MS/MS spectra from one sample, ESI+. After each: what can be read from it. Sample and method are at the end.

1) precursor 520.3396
strong (>30%): 104.107 [C5H14NO+] 184.074 [C5H15NO4P+] 520.339 [C26H51NO7P+ (precursor)]
medium (5-30%): 89.057 149.060 [C9H9O2+] 175.092 193.078 199.097 [C10H15O4+] 233.070 249.146 312.214 363.210 485.312 503.345
Call: LPC 18:2, C26H50NO7P, [M+H]+; lysophosphatidylcholine by its class-specific fragments. Observed at 353 s.

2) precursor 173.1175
strong (>30%): 155.107 [C9H15O2+ (loss of H2O)]
medium (5-30%): 93.069 [C7H9+ (loss of C2H8O3)] 95.085 [C7H11+ (loss of C2H6O3)] 109.100 127.112 [C8H15O+ (loss of CH2O2)] 137.094 156.110 173.114
weak (<5%): 89.935 91.055 96.088 99.081 113.059 119.086
Call: C9H17O3+; most likely C9H16O3 as [M+H]+. No structure assigned. (p = 0.95). Observed at 227 s.
Structure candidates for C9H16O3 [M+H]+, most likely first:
- 4-oxononanoic acid, CCCCCC(=O)CCC(=O)O (20%)
- 6-(2-hydroxybutyl)oxan-2-one, CCC(O)CC1CCCC(=O)O1 (6%)
- none of these (74%)

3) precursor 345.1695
strong (>30%): 105.033 [C7H5O+] 137.059 [C8H9O2+] 163.076 [C10H11O2+] 181.050 [C9H9O4+] 327.157
medium (5-30%): 106.036 109.063 123.042 147.115 164.082 191.033 [C10H7O4+] 203.109 293.173 311.151
Call: The ion is C20H25O5+. (p = 1.00). Observed at 182 s.
Structure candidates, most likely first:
- Secoisolariciresinol, COc1cc(CC(CO)C(CO)Cc2ccc(O)c(OC)c2)ccc1O as [M+H-H2O]+ (16%)
- CC=Cc1ccc(OC(C)C(O)c2ccc(O)c(OC)c2)c(OC)c1 as [M+H]+ (9%)
- COC1=CC(=CC(C)C(C)C(O)c2ccc(O)c(OC)c2)C=CC1=O as [M+H]+ (6%)
- 3,4-Divanillyltetrahydrofuran, COc1cc(CC2COCC2Cc2ccc(O)c(OC)c2)ccc1O as [M+H]+ (4%)
- C=CCC1CC2(C(C)Cc3ccc(OC)c(O)c3)OCOC2=CC1=O as [M+H]+ (3%)
- none of these (62%)

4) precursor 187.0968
strong (>30%): 95.085 [C7H11+ (loss of C2H4O4)] 123.080 [C8H11O+ (loss of CH2O2 + H2O)] 141.091 [C8H13O2+ (loss of CH2O2)] 169.086 [C9H13O3+ (loss of H2O)] 187.097 [C9H15O4+ (precursor)]
medium (5-30%): 81.070 [C6H9+] 102.049 105.070 [C8H9+ (loss of CH6O4)] 107.085 [C8H11+ (loss of CH4O4)] 111.044 [C6H7O2+ (loss of C3H8O2)] 146.025 151.077 153.089 159.101 [C8H15O3+ (loss of CO)]
Call: C9H15O4+; most likely C9H14O4 as [M+H]+. No structure assigned. (p = 0.88). Observed at 145 s.

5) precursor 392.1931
strong (>30%): 260.151 [C13H18N5O+] 392.191 [C18H26N5O5+ (precursor)]
medium (5-30%): 261.154
weak (<5%): 123.047 167.067 172.061 173.070 188.055 [C7H10NO5+] 189.094 193.086 [C11H13O3+] 203.107 261.186 315.122 355.178
Call: C18H26N5O5+; most likely C18H25N5O5 as [M+H]+. No structure assigned. Class: Purine nucleosides. (p = 0.91). Observed at 177 s.
Structure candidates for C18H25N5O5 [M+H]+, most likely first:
- CCCCCC(O)c1cnc2c3ncn(C4OC(CO)C(O)C4O)c3ncn12 (in silico) (19%)
- CCCCCC(O)C#Cc1nc(N)c2ncn(C3OC(CO)C(O)C3O)c2n1 (12%)
- none of these (69%)

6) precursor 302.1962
strong (>30%): 209.117 [C12H17O3+ (loss of C3H11NO2)] 267.160 [C15H23O4+ (loss of H2O + NH3)]
medium (5-30%): 125.062 139.071 183.104 189.125 191.106 [C12H15O2+] 203.141 207.139 [C13H19O2+ (loss of C2H9NO3)] 249.148 [C15H21O3+ (loss of 2 H2O + NH3)] 251.164 268.162 284.187 [C15H26NO4+ (loss of H2O)] 300.196
Call: The ion is C15H28NO5+. (p = 0.99). Observed at 185 s.

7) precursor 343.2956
strong (>30%): 240.233 [C15H30NO+]
medium (5-30%): 163.076 [C10H11O2+] 241.235 343.297 [C19H39N2O3+ (precursor)]
weak (<5%): 83.086 105.034 [C7H5O+] 115.074 125.093 132.102 164.079 187.017 236.109 307.187 328.217
Call: The ion is C19H39N2O3+. Class: Carboxylic acids and derivatives. (p = 1.00). Observed at 285 s.

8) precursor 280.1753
strong (>30%): 227.127 [C12H19O4+ (loss of 2 H2O + NH3)] 245.139 [C12H21O5+ (loss of H2O + NH3)]
medium (5-30%): 97.101 [C7H13+] 125.095 143.104 153.093 165.089 171.102 [C9H15O3+] 189.112 [C9H17O4+ (loss of C3H9NO2)] 227.167 228.133 246.142 263.149 [C12H23O6+ (loss of NH3)]
weak (<5%): 262.136
Call: C12H26NO6+; most likely C12H22O6 as [M+NH4]+. No structure assigned. (p = 0.95). Observed at 181 s.

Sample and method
Species: Homo sapiens
Instrument: maXis
Study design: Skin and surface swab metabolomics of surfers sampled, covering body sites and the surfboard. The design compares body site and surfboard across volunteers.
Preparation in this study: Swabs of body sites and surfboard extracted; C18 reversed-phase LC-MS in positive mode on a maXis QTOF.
Material: skin swab: Hand
Method: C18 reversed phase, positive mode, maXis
Dataset: Surferbiome Ireland
Keywords: surfer, american gut
